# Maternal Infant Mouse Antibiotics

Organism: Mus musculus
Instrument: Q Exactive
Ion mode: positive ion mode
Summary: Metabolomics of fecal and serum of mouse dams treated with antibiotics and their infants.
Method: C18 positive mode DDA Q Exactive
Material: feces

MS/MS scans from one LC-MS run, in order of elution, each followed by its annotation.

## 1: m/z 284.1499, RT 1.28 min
dominant (> 50 %):
181.0498 [C9H9O4+] / 225.0762 [C11H13O5+ loss of C3H9N]
minor (5–20 %):
86.0966 [C5H12N+] / 105.0337 [C7H5O+] / 163.0754 [C10H11O2+] / 211.1080 / 226.0794 / 284.1498 [C14H22NO5+ (precursor)]
trace (≤ 5 %):
70.0655 / 87.0442 / 89.0599 / 107.0856 / 110.0714 / 120.0808 / 127.0502 / 169.0971 / 171.0655 / 187.0062 / 240.1349
Result: Ion C14H22NO5+, likely [M]+ of C14H22NO5; structure open. Likely class: Benzene and substituted derivatives.
Structure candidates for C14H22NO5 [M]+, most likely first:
COc1cc(C(=O)OCC[N+](C)(C)C)cc(OC)c1O (in silico): 0.15
not listed: 0.85

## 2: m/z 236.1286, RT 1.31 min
dominant (> 50 %):
70.0655 [C4H8N+] / 147.0443 [C9H7O2+ loss of C4H11NO]
minor (5–20 %):
69.0703 [C5H9+] / 72.0812 [C4H10N+] / 89.1074 / 90.9768 / 97.0650 [C6H9O+] / 105.0338 [C7H5O+] / 115.0755 [C6H11O2+] / 148.0476 / 218.1181 [C13H16NO2+ loss of H2O] / 219.0688 / 236.1289 [C13H18NO3+ (precursor)]
trace (≤ 5 %):
58.0656 / 71.0688 / 73.0651 / 84.9599 / 85.8944 / 87.0265 / 93.0700 / 103.0755 / 146.9140 / 163.0752 / 163.0867 / 213.9236 / 218.2500 / 219.1216 / 227.0441
Result: Ion C13H18NO3+, likely [M+H]+ of C13H17NO3; structure open.

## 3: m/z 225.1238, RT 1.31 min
dominant (> 50 %):
134.0966 [C9H12N+ loss of C2H5NO3] / 161.1076 [C10H13N2+ loss of CH2O2 + H2O]
major (20–50 %):
125.0712 [C6H9N2O+] / 151.0392 [C8H7O3+ loss of C3H10N2] / 165.0549 [C9H9O3+ loss of C2H8N2] / 209.1287
minor (5–20 %):
58.0657 [C3H8N+] / 79.0545 [C6H7+] / 84.0810 [C5H10N+] / 90.9768 / 93.0700 [C7H9+] / 105.0700 [C8H9+] / 121.0649 [C8H9O+] / 130.0865 [C6H12NO2+ loss of C5H5NO] / 135.0999 / 149.0600 [C9H9O2+ loss of C2H8N2O] / 162.1109 / 179.1181 [C10H15N2O+ loss of CH2O2] / 197.1288 [C10H17N2O2+ loss of CO] / 225.1221 [C11H17N2O3+ (precursor)]
trace (≤ 5 %):
60.0813 [C3H10N+] / 87.0442 [C4H7O2+] / 94.0733 / 136.0757 [C8H10NO+ loss of C3H7NO2] / 153.0659 [C7H9N2O2+ loss of C4H8O] / 163.0755 [C10H11O2+ loss of CH6N2O] / 180.1021 / 182.0811
Result: Ion formula C11H17N2O3+; adduct and structure open.

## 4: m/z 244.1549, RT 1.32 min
dominant (> 50 %):
85.0286 [C4H5O2+]
major (20–50 %):
185.0812 [C9H13O4+ loss of C3H9N] / 244.1549 [C12H22NO4+ (precursor)]
minor (5–20 %):
70.0656 [C4H8N+] / 72.0812 [C4H10N+] / 83.0493 [C5H7O+] / 86.0966 [C5H12N+] / 91.8912 / 163.0753 [C10H11O2+ loss of C2H11NO2] / 209.0813
trace (≤ 5 %):
60.0812 / 76.0305 / 81.0700 [C6H9+] / 108.9222 / 112.0871 / 114.0553 [C5H8NO2+] / 142.0866 [C7H12NO2+] / 149.0598 [C9H9O2+ loss of C3H13NO2] / 167.1066 [C10H15O2+ loss of C2H7NO2] / 169.0862 [C9H13O3+ loss of C3H9NO] / 179.7800 / 209.2557 / 221.7496 / 226.0716 / 235.9260 / 237.1294
Result: acylcarnitine; CAR 5:1; C12H21NO4; [M+H]+. Double-bond position and branching are not determined.

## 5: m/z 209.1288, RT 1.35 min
dominant (> 50 %):
105.0337 [C7H5O+] / 125.0711 [C6H9N2O+ loss of C5H8O] / 149.0599 [C9H9O2+ loss of C2H8N2] / 209.1286 [C11H17N2O2+ (precursor)]
major (20–50 %):
96.0445 [C5H6NO+]
minor (5–20 %):
81.0701 [C6H9+] / 87.0442 [C4H7O2+] / 123.0443 [C7H7O2+ loss of C4H10N2] / 127.0755 / 151.0392 / 153.0663 [C7H9N2O2+ loss of C4H8] / 162.0548 / 163.0754 [C10H11O2+ loss of CH6N2] / 192.1019 [C11H14NO2+ loss of NH3]
trace (≤ 5 %):
59.0497 / 60.0813 / 69.0702 / 70.0655 [C4H8N+] / 91.8913 / 126.0747 / 145.0861 / 147.0442 / 150.0633 / 163.0582 / 164.0788 / 165.0919 / 173.0806 / 191.0703
Result: Ion formula C11H17N2O2+; adduct and structure open. May be an in-source fragment of 3.

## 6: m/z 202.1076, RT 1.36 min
dominant (> 50 %):
85.0651 [C5H9O+]
major (20–50 %):
132.9698
minor (5–20 %):
67.0546 [C5H7+] / 70.0656 [C4H8N+] / 76.0397 [C2H6NO2+] / 81.0701 [C6H9+] / 84.9599 / 86.0967 [C5H12N+] / 95.0857 [C7H11+] / 97.0649 [C6H9O+] / 109.0649 [C7H9O+ loss of C2H7NO3] / 111.0442 [C6H7O2+ loss of C3H9NO2] / 112.1124 [C7H14N+ loss of C2H2O4] / 116.9749 / 121.1013 / 123.0804 [C8H11O+ loss of CH5NO3] / 127.0755 [C7H11O2+ loss of C2H5NO2] / 129.1390 / 138.0554 [C7H8NO2+ loss of C2H8O2] / 139.0756 [C8H11O2+ loss of CH5NO2] / 141.0911 [C8H13O2+ loss of CH3NO2] / 145.1337 / 150.9807 / 155.1068 / 156.1020 [C8H14NO2+ loss of CH2O2] / 160.9646 / 169.0861 / 202.1074 [C9H16NO4+ (precursor)]
Result: Ion formula C9H16NO4+; adduct and structure open.

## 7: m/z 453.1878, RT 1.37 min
dominant (> 50 %):
136.0760 [C8H10NO+] / 277.1551 [C15H21N2O3+]
minor (5–20 %):
85.0286 [C4H5O2+] / 86.0967 [C5H12N+] / 91.8912 / 107.0495 [C7H7O+] / 113.0235 [C5H5O3+] / 137.0794 / 141.0185 [C6H5O4+] / 171.1128 [C8H15N2O2+] / 225.0987 / 249.1601 [C14H21N2O2+] / 278.1588
trace (≤ 5 %):
53.0267 / 76.9071 / 76.9500 / 82.9621 / 87.1001 / 116.0706 [C5H10NO2+] / 128.8572 / 159.0287 [C6H7O5+] / 311.2409 / 412.1024
Result: Ion C21H29N2O9+, likely [M+H]+ of C21H28N2O9; structure open. Likely class: Organooxygen compounds.
Structure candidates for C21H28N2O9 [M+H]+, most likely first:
CC(C)CC1NC(=O)C(Cc2ccc(OC3OC(C(=O)O)C(O)C(O)C3O)cc2)NC1=O (in silico): 0.16
CCC(C)C1NC(=O)C(Cc2ccc(OC3OC(C(=O)O)C(O)C(O)C3O)cc2)NC1=O (in silico): 0.05
not listed: 0.79

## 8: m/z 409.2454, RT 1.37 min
dominant (> 50 %):
70.0655 [C4H8N+] / 98.0603 [C5H8NO+] / 215.1395 [C10H19N2O3+]
major (20–50 %):
126.0552 [C6H8NO2+] / 312.1922 [C15H26N3O4+ loss of C5H7NO] / 409.2448 [C20H33N4O5+ (precursor)]
minor (5–20 %):
84.0446 [C4H6NO+] / 84.0811 [C5H10N+] / 86.0966 [C5H12N+] / 101.9313 / 120.0812 [C8H10N+] / 130.0865 [C6H12NO2+] / 133.0609 [C4H9N2O3+] / 142.8163 / 167.1182 [C9H15N2O+] / 190.9903 / 195.1129 [C10H15N2O2+] / 205.7785 / 217.0323 / 235.1084 [C12H15N2O3+] / 313.1950 / 326.1964 [C17H28NO5+ loss of C3H5N3] / 327.1995 / 334.1334 / 394.1651 / 398.9227
Result: Ion C20H33N4O5+, likely [M+H]+ of C20H32N4O5; structure open.
Structure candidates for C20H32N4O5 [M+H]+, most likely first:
CC(C)C(NC(=O)C1CCCN1C(=O)C1CCCN1C(=O)C1CCCN1)C(=O)O (in silico): 0.22
not listed: 0.78

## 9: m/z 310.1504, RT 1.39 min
dominant (> 50 %):
86.0966 [C5H12N+]
major (20–50 %):
132.1021 [C6H14NO2+] / 178.0712 [C6H12NO5+] / 264.1443 [C11H22NO6+ loss of CH2O2]
minor (5–20 %):
67.8951 / 80.0708 / 81.0338 [C5H5O+] / 84.0810 [C5H10N+] / 91.8906 / 116.0708 [C5H10NO2+] / 121.0287 [C7H5O2+] / 121.0649 [C8H9O+] / 126.0551 [C6H8NO2+] / 136.0762 [C8H10NO+] / 137.0600 [C8H9O2+] / 163.1235 / 175.0342 / 175.0861 / 175.8193 / 246.1345 [C11H20NO5+ loss of CH2O2 + H2O] / 247.1082 / 264.9884 / 273.2010 / 274.0921 / 274.8864 / 276.0877 / 292.1390 [C12H22NO7+ loss of H2O] / 310.1490 [C12H24NO8+ (precursor)]
Result: Ion C12H24NO8+, likely [M+H]+ of C12H23NO8; structure open.
Structure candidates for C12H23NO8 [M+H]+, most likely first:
CCC(C)C(NC(=O)C(O)C(O)C(O)C(O)CO)C(=O)O (in silico): 0.16
CC(C)CC(NC(=O)C(O)C(O)C(O)C(O)CO)C(=O)O: 0.12
not listed: 0.72

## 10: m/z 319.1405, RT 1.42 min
dominant (> 50 %):
319.1408 [C15H19N4O4+ (precursor)]
major (20–50 %):
70.0655 [C4H8N+] / 146.0603 [C9H8NO+]
minor (5–20 %):
71.0495 [C4H7O+] / 72.0811 [C4H10N+] / 86.0965 [C5H12N+] / 95.0606 [C5H7N2+] / 100.1258 / 102.0552 [C4H8NO2+] / 130.0503 [C5H8NO3+] / 148.0611 [C5H10NO4+] / 159.0276 [C4H5N3O4+•] / 162.0551 [C9H8NO2+] / 174.0554 [C10H8NO2+] / 191.0816 [C10H11N2O2+] / 193.2448 / 210.1473 / 237.0669 [C14H9N2O2+ loss of CH10N2O2] / 245.1384 / 260.0923 [C14H14NO4+ loss of CH5N3] / 302.1138 [C15H16N3O4+ loss of NH3]
trace (≤ 5 %):
84.0444 [C4H6NO+] / 109.0294 [C6H5O2+] / 131.9860 / 138.8389 / 174.9173 / 217.9896 / 259.9053
Result: Ion formula C15H19N4O4+; adduct and structure open.

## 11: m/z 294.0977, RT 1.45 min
dominant (> 50 %):
69.0339 [C4H5O+] / 162.0552 [C9H8NO2+]
major (20–50 %):
276.0872 [C14H14NO5+ loss of H2O]
minor (5–20 %):
86.0966 / 136.0759 [C8H10NO+] / 163.0585 / 190.0501 [C10H8NO3+] / 277.0905
trace (≤ 5 %):
70.0655 [C4H8N+] / 72.0812 / 84.0812 / 90.9769 / 91.8911 / 99.9420 / 104.1309 / 112.0870 / 117.9828 / 120.0813 / 121.0649 / 121.1432 / 150.0908 / 162.0918 / 174.8166 / 182.0816 [C9H12NO3+] / 222.9890
Result: Ion C14H16NO6+, likely [M+H]+ of C14H15NO6; structure open.

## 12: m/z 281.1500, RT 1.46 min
dominant (> 50 %):
177.0549 [C10H9O3+] / 281.1499 [C14H21N2O4+ (precursor)]
major (20–50 %):
147.0919 [C9H11N2+]
minor (5–20 %):
70.0656 [C4H8N+] / 72.0812 [C4H10N+] / 91.8918 / 96.0445 [C5H6NO+] / 101.0598 [C5H9O2+] / 107.0857 [C8H11+] / 120.0810 [C8H10N+] / 145.0288 [C9H5O2+] / 149.0964 [C10H13O+] / 166.0864 [C9H12NO2+] / 167.1068 [C10H15O2+] / 178.0585 / 263.1392 [C14H19N2O3+ loss of H2O]
trace (≤ 5 %):
75.0159 / 83.0493 [C5H7O+] / 84.0810 [C5H10N+] / 97.0209 / 183.0394 [C7H7N2O4+ loss of C7H14] / 235.1080 [C12H15N2O3+ loss of C2H6O]
Result: Ion formula probably C14H21N2O4+.

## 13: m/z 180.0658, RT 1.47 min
dominant (> 50 %):
108.0445 [C6H6NO+ loss of C3H4O2] / 120.0810
major (20–50 %):
105.0337 [C7H5O+ loss of C2H5NO2] / 111.9685 / 134.0602 [C8H8NO+ loss of CH2O2] / 152.0709 [C8H10NO2+ loss of CO]
minor (5–20 %):
106.0653 [C7H8N+ loss of C2H2O3] / 121.0650 [C8H9O+ loss of CHNO2] / 121.0843 / 139.9636
trace (≤ 5 %):
69.0451 / 70.9422 / 73.0288 / 79.0545 [C6H7+] / 80.0497 / 109.0479 / 112.9668 / 123.0444 [C7H7O2+ loss of C2H3NO] / 129.9793 / 131.0493 / 157.9739 / 163.0392 / 180.0659 [C9H10NO3+ (precursor)]
Result: Ion formula C9H10NO3+; adduct and structure open.
Structure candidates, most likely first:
2-[2-formyl-5-(hydroxymethyl)pyrrol-1-yl]propanoic acid, CC(C(=O)O)n1c(C=O)ccc1CO as [M+H-H2O]+ (in silico): 0.09
CC1C(=O)OCc2ccc(C=O)n21 as [M+H]+: 0.08
not listed: 0.83

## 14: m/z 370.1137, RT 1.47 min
dominant (> 50 %):
162.0552 [C9H8NO2+]
major (20–50 %):
116.0708 [C5H10NO2+] / 190.0500 [C10H8NO3+] / 197.0923 / 208.0607 [C10H10NO4+]
minor (5–20 %):
70.0656 [C4H8N+] / 85.0286 [C4H5O2+] / 97.0286 [C5H5O2+] / 127.0867 / 163.0586 / 164.0710 [C9H10NO2+] / 173.0926 / 188.0707 [C11H10NO2+]
trace (≤ 5 %):
69.0340 [C4H5O+] / 72.0811 / 84.0445 [C4H6NO+] / 109.0289 [C6H5O2+] / 127.0394 / 134.0968 / 148.1123 / 155.0816 / 161.1077 / 162.0915 [C10H12NO+] / 182.0816 [C9H12NO3+] / 191.0530 / 204.0656 / 209.0644 / 292.1294
Result: Ion C16H20NO9+, likely [M+H]+ of C16H19NO9; structure open.

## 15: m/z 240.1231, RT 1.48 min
dominant (> 50 %):
105.0337 [C7H5O+] / 163.0755 [C10H11O2+ loss of C2H7NO2] / 240.1233 [C12H18NO4+ (precursor)]
major (20–50 %):
59.0497 [C3H7O+] / 101.0600 [C5H9O2+] / 108.0447 [C6H6NO+] / 126.0552 [C6H8NO2+] / 149.0600 [C9H9O2+ loss of C3H9NO2]
minor (5–20 %):
60.0813 [C3H10N+] / 70.0655 [C4H8N+] / 73.0288 [C3H5O2+] / 76.0397 [C2H6NO2+] / 84.0446 [C4H6NO+] / 84.0809 [C5H10N+] / 89.0598 [C4H9O2+] / 91.8912 / 95.0493 [C6H7O+] / 106.0372 / 130.0865 [C6H12NO2+] / 137.0599 [C8H9O2+] / 137.0962 [C9H13O+] / 164.0791 / 165.0914 [C10H13O2+ loss of C2H5NO2] / 181.0499 [C9H9O4+ loss of C3H9N] / 181.0976 / 194.1181 [C11H16NO2+ loss of CH2O2] / 209.0923 / 216.9514
Result: Ion formula probably C12H18NO4+.

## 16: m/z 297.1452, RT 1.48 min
dominant (> 50 %):
297.1451 [C14H21N2O5+ (precursor)]
major (20–50 %):
126.0552 [C6H8NO2+]
minor (5–20 %):
84.0811 [C5H10N+] / 86.0966 [C5H12N+] / 108.0445 [C6H6NO+] / 114.0915 [C6H12NO+] / 162.0553 [C9H8NO2+] / 166.0502 [C8H8NO3+] / 251.1397 [C13H19N2O3+ loss of CH2O2]
trace (≤ 5 %):
60.0821 / 63.9147 / 76.1051 / 77.9827 / 124.0395 [C6H6NO2+] / 152.0711 [C8H10NO2+] / 211.0966 [C11H15O4+ loss of C3H6N2O] / 229.8877
Result: Ion C14H21N2O5+, likely [M+H]+ of C14H20N2O5; structure open. Likely class: Carboxylic acids and derivatives.

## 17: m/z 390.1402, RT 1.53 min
dominant (> 50 %):
179.0705 [C10H11O3+]
major (20–50 %):
149.0236 [C8H5O3+] / 197.0810 [C10H13O4+]
minor (5–20 %):
180.0739
trace (≤ 5 %):
57.0704 / 71.0859 [C5H11+] / 123.0442 / 141.0182 / 167.0340 / 198.0841 / 203.0702 / 307.1649
Result: Ion C16H24NO10+, likely [M+NH4]+ of C16H20O10; structure open. Likely class: Organooxygen compounds.

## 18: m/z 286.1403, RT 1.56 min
dominant (> 50 %):
86.0966 [C5H12N+]
major (20–50 %):
155.0454 [C6H7N2O3+]
minor (5–20 %):
85.0399 [C3H5N2O+] / 113.0347 [C4H5N2O2+] / 132.1021 [C6H14NO2+]
trace (≤ 5 %):
87.1000 / 156.0488 / 240.1346
Result: Ion C12H20N3O5+, likely [M+H]+ of C12H19N3O5; structure open.
Structure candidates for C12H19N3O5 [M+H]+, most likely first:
CC(C)CC(NC(=O)CCC1NC(=O)NC1=O)C(=O)O: 0.26
not listed: 0.74

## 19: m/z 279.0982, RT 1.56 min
dominant (> 50 %):
146.0603 [C9H8NO+] / 215.0818 [C12H11N2O2+ loss of CH2O2 + H2O] / 261.0873 [C13H13N2O4+ loss of H2O]
major (20–50 %):
149.0235 [C8H5O3+] / 177.0548 [C10H9O3+]
minor (5–20 %):
60.0449 [C2H6NO+] / 88.0395 [C3H6NO2+] / 106.0501 [C3H8NO3+] / 145.0288 [C9H5O2+] / 147.0636 / 150.0271 / 165.0550 [C9H9O3+] / 174.0552 [C10H8NO2+] / 187.0871 [C11H11N2O+ loss of C2H4O4] / 262.0909 / 263.1394
trace (≤ 5 %):
57.0705 [C4H9+] / 70.0657 [C4H8N+] / 88.0760 [C4H10NO+] / 93.0701 / 105.1024 / 151.8730 / 181.0581 / 189.8802 / 216.0852 / 233.0928 / 275.8496 / 279.0940
Result: Ion C13H15N2O5+, likely [M+H]+ of C13H14N2O5; structure open. Likely class: Carboxylic acids and derivatives.
Structure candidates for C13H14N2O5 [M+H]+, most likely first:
O=C(Cc1c[nH]c2cc(O)ccc12)NC(CO)C(=O)O (in silico): 0.06
O=C(Cc1c[nH]c2ccc(O)cc12)NC(CO)C(=O)O (in silico): 0.04
not listed: 0.90

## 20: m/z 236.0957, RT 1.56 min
dominant (> 50 %):
75.0266 [C3H7S+] / 152.0709 [C8H10NO2+ loss of CH8O2S] / 163.0393
minor (5–20 %):
69.0703 [C5H9+] / 73.0288 [C3H5O2+] / 76.0300 / 87.0443 [C4H7O2+] / 90.9769 / 91.8910 / 105.0338 [C7H5O+] / 109.0287 [C6H5O2+] / 115.0756 [C6H11O2+] / 135.0441 [C8H7O2+] / 153.0744 / 163.0754 / 168.0517 / 200.0744 [C9H14NO2S+ loss of 2 H2O] / 208.0611 / 213.9229 / 218.0848 [C9H16NO3S+ loss of H2O]
trace (≤ 5 %):
99.0443 [C5H7O2+] / 101.0600 / 127.0391 [C6H7O3+] / 133.0289 / 145.0291 / 170.0816 [C8H12NO3+ loss of CH6OS] / 183.9126 / 193.8836
Result: Ion C9H18NO4S+, likely [M+H]+ of C9H17NO4S; structure open.
Structure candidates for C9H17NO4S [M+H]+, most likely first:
CSCCNC(=O)CC(C)(O)CC(=O)O (in silico): 0.12
not listed: 0.88

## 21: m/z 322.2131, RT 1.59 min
dominant (> 50 %):
144.0810 [C10H10N+] / 322.2130 [C17H28N3O3+ (precursor)]
major (20–50 %):
185.1076
minor (5–20 %):
151.1233 [C9H15N2+] / 156.0813 [C11H10N+] / 173.1076 [C11H13N2+] / 174.0762 / 177.0549 [C10H9O3+] / 276.1235 / 278.2231 [C16H28N3O+ loss of CO2] / 280.2021 [C15H26N3O2+ loss of C2H2O] / 288.1236 / 305.1501
trace (≤ 5 %):
72.0812 / 106.0653 [C7H8N+] / 145.0290 / 145.0841 / 174.0588 / 186.0917 / 186.1110 / 234.1129 / 234.1967 / 235.1814 [C14H23N2O+ loss of C3H5NO2] / 258.1130 / 276.2068 / 279.2267 / 287.1391 / 307.1113
Result: Ion formula probably C17H28N3O3+.

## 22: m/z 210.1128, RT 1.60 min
dominant (> 50 %):
149.0600 [C9H9O2+ loss of C2H7NO]
major (20–50 %):
105.0337 [C7H5O+] / 210.1127 [C11H16NO3+ (precursor)]
minor (5–20 %):
96.0446 [C5H6NO+] / 150.0633
trace (≤ 5 %):
69.0704 / 86.0966 / 95.0492 / 106.0370 / 151.0392 / 165.0551 / 192.1022
Result: Ion formula C11H16NO3+; adduct and structure open.
Structure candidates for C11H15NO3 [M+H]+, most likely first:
N,N-bis(2-hydroxyethyl)benzamide, O=C(c1ccccc1)N(CCO)CCO: 0.22
not listed: 0.78
